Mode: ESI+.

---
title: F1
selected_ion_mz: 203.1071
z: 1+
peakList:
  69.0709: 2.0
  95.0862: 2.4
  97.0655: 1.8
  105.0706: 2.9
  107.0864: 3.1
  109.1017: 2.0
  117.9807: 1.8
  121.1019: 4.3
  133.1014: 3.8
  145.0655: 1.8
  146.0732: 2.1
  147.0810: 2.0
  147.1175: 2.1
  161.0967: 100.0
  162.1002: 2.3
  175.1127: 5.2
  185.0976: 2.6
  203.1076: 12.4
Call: Composition C13H15O2+; not identified further. (p = 1.00). RT 16.3 min.

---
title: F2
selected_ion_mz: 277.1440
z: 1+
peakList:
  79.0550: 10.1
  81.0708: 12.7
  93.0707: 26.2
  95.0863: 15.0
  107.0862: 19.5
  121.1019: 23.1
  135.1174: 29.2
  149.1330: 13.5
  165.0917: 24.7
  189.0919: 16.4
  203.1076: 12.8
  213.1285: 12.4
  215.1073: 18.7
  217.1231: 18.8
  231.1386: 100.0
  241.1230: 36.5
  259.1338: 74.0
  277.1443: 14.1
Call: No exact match. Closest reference: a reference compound, CC(C(=O)O)=C1CCC2(C)CCC(=O)C(C)C2C1=O ([M+H]+ 265.1434), shifted by +12.0000 (+C). (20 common, 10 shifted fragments) So [M+H]+ of C16H20O4. The scaffold is a hypothesis. RT 16.5 min.

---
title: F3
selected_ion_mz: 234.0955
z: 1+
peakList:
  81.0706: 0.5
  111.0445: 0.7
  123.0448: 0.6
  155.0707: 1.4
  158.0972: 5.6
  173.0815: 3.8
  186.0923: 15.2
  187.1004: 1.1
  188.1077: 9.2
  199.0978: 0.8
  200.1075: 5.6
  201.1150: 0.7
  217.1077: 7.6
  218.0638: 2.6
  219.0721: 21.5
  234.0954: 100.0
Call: C13H16NOS+; most likely C13H15NOS as [M+H]+. No structure assigned. (p = 0.86). RT 17.2 min.

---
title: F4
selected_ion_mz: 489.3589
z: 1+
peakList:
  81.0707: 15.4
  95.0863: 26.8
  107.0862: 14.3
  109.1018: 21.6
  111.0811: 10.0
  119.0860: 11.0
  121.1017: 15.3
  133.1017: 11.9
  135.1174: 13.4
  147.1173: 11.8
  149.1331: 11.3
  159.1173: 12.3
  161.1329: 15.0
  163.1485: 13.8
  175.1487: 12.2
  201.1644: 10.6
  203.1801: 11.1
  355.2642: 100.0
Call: Composition C30H49O5+; not identified further. (p = 1.00). RT 16.4 min.

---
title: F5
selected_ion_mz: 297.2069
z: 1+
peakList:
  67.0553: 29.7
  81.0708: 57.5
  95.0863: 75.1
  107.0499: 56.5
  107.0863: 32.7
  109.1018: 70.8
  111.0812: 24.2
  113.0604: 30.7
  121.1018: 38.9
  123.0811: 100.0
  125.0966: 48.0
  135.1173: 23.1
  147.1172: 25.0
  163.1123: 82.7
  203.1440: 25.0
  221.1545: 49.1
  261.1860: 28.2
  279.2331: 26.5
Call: Tentative composition C17H29O4+. (p = 0.75). RT 16.8 min.

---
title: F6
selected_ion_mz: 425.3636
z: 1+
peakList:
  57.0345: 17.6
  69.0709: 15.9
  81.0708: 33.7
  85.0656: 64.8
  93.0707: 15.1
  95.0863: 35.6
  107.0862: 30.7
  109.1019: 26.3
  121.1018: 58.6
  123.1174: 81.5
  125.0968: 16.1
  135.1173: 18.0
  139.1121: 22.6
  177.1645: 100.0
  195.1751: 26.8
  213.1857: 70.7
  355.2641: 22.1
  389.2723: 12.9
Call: Composition C26H49O4+; not identified further. (p = 1.00). RT 16.0 min.

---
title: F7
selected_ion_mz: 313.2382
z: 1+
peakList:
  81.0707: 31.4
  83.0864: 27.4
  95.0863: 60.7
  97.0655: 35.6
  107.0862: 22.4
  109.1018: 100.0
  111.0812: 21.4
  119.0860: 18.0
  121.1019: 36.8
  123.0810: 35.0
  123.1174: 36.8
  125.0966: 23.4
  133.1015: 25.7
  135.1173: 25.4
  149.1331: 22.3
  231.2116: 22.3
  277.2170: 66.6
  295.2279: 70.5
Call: Level 3: related to FA 18:2, with +O2 (+31.9898 Da). 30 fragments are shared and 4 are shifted. So [M+H]+ of C18H32O4. The link is tentative. RT 17.1 min.

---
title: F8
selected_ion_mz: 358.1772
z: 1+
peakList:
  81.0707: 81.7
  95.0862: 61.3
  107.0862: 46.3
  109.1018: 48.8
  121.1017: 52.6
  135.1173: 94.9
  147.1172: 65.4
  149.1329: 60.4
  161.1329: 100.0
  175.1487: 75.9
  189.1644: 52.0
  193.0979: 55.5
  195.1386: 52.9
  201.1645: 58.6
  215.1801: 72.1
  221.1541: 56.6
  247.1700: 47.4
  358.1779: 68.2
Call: Formula C19H23N3O4 ([M+H]+), rings plus double bonds: 10. No structure assigned. RT 16.0 min.

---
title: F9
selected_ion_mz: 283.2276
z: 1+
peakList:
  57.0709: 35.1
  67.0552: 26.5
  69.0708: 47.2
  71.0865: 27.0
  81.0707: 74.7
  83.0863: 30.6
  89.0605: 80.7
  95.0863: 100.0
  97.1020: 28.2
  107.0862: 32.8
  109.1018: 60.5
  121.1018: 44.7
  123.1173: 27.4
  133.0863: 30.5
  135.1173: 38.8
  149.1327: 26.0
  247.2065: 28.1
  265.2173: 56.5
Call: Composition C17H31O3+; not identified further. (p = 0.99). RT 17.1 min.

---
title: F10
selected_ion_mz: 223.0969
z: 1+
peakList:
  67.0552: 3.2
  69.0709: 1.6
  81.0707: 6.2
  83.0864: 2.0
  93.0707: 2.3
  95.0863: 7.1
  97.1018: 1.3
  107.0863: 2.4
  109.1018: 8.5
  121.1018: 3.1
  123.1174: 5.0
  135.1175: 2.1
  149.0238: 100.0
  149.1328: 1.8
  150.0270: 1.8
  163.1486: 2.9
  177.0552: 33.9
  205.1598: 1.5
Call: Diethyl phthalate, CCOC(=O)c1ccccc1C(=O)OCC or a close isomer (C12H14O4, [M+H]+). (p = 0.91). RT 16.5 min.
Ranked candidates for C12H14O4 [M+H]+: Diethyl phthalate, CCOC(=O)c1ccccc1C(=O)OCC, p=0.41 | not listed, p=0.59

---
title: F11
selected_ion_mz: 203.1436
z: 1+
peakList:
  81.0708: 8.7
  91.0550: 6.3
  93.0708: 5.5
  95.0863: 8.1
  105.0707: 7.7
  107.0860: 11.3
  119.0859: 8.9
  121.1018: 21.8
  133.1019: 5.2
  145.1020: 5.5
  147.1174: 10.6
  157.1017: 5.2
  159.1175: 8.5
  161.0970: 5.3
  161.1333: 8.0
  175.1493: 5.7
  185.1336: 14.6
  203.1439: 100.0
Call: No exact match. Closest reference: Sclareolide, CC1(C)CCCC2(C)C1CCC1(C)OC(=O)CC12 ([M+H-H2O]+ 233.1900), shifted by -30.0470 (-C2H6). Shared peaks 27, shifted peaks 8. Ion formula C14H19O+. The link is tentative. RT 16.1 min.

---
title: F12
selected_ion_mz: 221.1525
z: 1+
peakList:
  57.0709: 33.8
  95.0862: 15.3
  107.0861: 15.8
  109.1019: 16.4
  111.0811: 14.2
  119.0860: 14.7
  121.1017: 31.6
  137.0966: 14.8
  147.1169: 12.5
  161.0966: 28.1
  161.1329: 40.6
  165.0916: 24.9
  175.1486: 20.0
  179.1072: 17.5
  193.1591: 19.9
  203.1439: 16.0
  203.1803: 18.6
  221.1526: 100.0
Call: Composition C12H22NaO2+; not identified further. (p = 0.90). RT 16.5 min.

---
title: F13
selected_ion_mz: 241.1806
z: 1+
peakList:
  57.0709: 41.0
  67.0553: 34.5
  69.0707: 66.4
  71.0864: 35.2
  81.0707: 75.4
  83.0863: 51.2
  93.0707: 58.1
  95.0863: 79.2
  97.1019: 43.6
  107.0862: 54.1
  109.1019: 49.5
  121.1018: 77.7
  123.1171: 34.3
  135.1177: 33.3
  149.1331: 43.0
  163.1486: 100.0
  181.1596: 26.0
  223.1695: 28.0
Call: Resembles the [M+H-H2O]+ spectrum of 12-Hydroxy lauric acid (O=C(O)CCCCCCCCCCCO, m/z 199.1693); the precursor differs by +C2H2O. 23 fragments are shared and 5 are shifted. That gives C14H25O3+. Most simply an acetyl group added, position undetermined. The link is tentative. RT 17.5 min.

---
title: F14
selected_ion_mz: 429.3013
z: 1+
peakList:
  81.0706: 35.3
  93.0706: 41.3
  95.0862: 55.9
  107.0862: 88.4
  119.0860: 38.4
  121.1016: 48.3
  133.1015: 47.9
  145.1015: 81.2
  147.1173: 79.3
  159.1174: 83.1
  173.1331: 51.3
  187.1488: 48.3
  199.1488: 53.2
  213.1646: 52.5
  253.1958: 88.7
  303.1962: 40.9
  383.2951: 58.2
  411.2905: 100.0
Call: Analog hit: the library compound | CC(CCCC(CO)C(=O)O)C1CCC2C3C(O)CC4CC(O)CCC4(C)C3CC(O)C12C | [M+H-2H2O]+ | delta -2.0157 | -H2. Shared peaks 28, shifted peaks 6. That gives C27H41O4+. The formula is firmer than the structure. RT 16.4 min.

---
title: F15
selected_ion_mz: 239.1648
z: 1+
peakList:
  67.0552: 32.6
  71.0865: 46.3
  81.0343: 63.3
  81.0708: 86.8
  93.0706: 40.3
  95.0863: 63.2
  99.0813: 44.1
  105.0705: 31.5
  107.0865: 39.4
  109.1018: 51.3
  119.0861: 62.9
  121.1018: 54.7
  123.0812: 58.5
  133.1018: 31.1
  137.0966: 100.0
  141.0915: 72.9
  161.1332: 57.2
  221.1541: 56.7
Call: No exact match. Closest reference: FA 18:3;O ([M+H]+ 295.2268), shifted by -56.0626 (-C4H8). (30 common, 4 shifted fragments) So [M+H]+ of C14H22O3. The formula is firmer than the structure. RT 16.6 min.

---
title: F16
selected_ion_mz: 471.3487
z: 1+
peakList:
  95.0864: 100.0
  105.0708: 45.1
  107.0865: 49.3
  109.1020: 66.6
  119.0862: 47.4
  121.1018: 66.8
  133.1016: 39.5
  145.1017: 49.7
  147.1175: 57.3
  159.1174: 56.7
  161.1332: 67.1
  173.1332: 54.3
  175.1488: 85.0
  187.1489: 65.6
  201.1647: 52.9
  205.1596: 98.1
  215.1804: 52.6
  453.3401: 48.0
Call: Composition C30H47O4+; not identified further. Likely class: Prenol lipids. (p = 1.00). RT 16.9 min.

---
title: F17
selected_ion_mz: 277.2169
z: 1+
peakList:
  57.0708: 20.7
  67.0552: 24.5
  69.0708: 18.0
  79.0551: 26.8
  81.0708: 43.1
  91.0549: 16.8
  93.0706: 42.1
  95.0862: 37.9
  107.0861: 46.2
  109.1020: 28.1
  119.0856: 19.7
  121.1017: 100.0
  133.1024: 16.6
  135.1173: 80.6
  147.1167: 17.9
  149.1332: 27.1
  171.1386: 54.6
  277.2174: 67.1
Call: FA 18:3;O, C18H30O3, [M+H-H2O]+ (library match). Belongs to fatty acid. RT 16.0 min.

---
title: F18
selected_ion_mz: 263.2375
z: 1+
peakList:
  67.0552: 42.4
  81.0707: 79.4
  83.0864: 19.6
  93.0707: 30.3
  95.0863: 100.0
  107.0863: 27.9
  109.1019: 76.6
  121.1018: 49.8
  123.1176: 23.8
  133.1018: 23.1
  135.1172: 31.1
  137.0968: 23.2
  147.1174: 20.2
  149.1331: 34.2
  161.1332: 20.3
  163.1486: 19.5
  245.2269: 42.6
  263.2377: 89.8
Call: Composition C18H31O+; not identified further. (p = 0.99). RT 16.0 min.

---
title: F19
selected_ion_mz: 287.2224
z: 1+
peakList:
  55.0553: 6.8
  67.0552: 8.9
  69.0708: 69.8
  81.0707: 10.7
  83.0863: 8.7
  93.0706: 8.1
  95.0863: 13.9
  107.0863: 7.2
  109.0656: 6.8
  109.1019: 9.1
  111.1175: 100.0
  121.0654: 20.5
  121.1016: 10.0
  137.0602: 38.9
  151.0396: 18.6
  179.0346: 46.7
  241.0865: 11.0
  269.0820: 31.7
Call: C16H31O4+; most likely C16H30O4 as [M+H]+. No structure assigned. (p = 1.00). RT 16.0 min.
Ranked candidates for C16H30O4 [M+H]+: 2,2,4-Trimethyl-1,3-pentadienol diisobutyrate, CC(C)C(=O)OCC(C)(C)C(OC(=O)C(C)C)C(C)C, p=0.16 | not listed, p=0.84

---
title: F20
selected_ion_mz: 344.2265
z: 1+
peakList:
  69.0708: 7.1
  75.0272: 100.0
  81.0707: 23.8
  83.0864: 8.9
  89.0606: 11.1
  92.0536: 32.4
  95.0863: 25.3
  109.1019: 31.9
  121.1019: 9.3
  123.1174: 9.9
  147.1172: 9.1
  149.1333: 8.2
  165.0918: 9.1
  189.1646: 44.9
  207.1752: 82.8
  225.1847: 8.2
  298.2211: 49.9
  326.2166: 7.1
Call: C18H34NO3S+; most likely C18H33NO3S as [M+H]+. No structure assigned. (p = 0.93). RT 16.6 min.

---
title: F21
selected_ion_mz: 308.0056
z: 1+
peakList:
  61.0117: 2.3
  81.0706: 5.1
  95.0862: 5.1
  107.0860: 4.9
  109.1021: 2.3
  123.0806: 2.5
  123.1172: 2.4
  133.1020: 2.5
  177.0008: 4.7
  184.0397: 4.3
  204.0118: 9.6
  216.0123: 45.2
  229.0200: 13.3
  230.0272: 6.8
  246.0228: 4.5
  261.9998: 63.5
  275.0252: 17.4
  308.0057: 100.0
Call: C13H10NO4S2+; most likely C13H9NO4S2 as [M+H]+. No structure assigned. (p = 0.95). RT 17.3 min.

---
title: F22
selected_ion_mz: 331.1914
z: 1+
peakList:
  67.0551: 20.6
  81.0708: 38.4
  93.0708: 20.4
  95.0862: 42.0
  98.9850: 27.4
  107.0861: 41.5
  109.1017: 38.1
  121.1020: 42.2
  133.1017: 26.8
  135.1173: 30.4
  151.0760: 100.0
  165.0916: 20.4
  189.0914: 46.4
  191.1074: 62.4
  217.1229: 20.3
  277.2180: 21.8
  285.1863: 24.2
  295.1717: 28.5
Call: Composition C20H27O4+; not identified further. (p = 1.00). RT 17.3 min.

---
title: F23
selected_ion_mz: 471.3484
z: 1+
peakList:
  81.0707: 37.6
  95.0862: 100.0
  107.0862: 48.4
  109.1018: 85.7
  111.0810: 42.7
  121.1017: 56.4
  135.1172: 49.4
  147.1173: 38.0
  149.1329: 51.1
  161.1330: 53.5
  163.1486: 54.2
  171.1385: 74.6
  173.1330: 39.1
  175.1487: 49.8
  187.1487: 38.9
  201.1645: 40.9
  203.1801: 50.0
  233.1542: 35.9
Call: Composition C30H47O4+; not identified further. (p = 1.00). RT 16.4 min.

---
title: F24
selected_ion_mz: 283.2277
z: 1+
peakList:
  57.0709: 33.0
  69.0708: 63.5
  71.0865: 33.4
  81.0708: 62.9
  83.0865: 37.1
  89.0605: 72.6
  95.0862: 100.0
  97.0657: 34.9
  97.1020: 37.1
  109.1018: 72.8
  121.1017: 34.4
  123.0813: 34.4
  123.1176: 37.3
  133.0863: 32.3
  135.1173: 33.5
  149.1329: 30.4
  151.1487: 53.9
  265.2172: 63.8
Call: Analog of FA 16:1; mass difference +27.9949, +CO. (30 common, 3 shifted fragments) That gives C17H30O3 ([M+H]+). The link is tentative. RT 17.5 min.

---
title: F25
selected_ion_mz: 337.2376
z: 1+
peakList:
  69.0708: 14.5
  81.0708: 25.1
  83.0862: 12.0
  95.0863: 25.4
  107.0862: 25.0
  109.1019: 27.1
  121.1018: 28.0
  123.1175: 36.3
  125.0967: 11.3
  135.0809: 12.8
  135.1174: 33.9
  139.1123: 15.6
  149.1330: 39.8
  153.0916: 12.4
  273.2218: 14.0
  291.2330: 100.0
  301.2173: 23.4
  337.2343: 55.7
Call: [M+H]+ of C20H32O4. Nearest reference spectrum Dihydroagathic acid, C=C1CCC2C(C)(C(=O)O)CCCC2(C)C1CCC(C)CC(=O)O; the fit is partial, so an isomer is as likely. RT 17.3 min.

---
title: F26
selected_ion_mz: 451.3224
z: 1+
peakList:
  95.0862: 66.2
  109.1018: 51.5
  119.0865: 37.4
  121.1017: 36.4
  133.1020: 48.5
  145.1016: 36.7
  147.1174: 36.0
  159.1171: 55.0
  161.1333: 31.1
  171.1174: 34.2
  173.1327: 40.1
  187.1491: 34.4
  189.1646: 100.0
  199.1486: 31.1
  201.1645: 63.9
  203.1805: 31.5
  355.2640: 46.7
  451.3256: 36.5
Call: Composition C30H43O3+; not identified further. (p = 1.00). RT 17.3 min.

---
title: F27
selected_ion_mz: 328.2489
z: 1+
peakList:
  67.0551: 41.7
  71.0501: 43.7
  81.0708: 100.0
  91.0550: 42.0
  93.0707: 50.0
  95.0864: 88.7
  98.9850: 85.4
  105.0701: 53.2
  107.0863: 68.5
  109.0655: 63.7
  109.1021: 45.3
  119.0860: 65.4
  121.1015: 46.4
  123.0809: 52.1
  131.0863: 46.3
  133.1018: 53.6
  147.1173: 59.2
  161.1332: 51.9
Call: C18H34NO4+; most likely C18H30O4 as [M+NH4]+. No structure assigned. (p = 0.94). RT 17.3 min.

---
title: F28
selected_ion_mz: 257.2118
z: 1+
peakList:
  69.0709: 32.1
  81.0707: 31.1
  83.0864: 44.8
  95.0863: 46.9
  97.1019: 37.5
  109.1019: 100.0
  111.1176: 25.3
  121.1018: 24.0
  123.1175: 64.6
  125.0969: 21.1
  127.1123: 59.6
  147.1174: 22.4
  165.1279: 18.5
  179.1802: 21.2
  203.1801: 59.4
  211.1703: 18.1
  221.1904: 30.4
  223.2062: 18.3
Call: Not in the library, but it fragments like 16-hydroxypalmitic acid (O=C(O)CCCCCCCCCCCCCCCO) offset by -16.0313 = -CH4. 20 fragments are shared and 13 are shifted. That gives C15H28O3 ([M+H]+). The scaffold is a hypothesis. RT 16.5 min.

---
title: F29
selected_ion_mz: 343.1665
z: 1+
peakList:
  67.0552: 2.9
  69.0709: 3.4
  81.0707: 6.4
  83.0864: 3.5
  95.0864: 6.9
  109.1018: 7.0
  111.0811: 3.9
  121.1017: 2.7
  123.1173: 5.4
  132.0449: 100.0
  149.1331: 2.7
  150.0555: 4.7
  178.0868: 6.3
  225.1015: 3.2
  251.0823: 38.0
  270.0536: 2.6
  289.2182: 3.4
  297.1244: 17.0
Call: C19H23N2O4+; most likely C19H22N2O4 as [M+H]+. No structure assigned. Likely class: Benzene and substituted derivatives. (p = 0.97). RT 17.0 min.

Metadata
Source: Mus musculus
Instrument: Q-Exactive
Preparation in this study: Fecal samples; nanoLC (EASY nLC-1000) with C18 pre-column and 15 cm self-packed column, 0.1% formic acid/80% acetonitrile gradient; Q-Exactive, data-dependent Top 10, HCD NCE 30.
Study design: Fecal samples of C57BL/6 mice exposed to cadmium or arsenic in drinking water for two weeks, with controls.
Method: nanoLC Q-Exactive positive DDA
Time: 2 weeks exposure
Strain: C57BL/6
Material: feces
Medium: drinking water
Study: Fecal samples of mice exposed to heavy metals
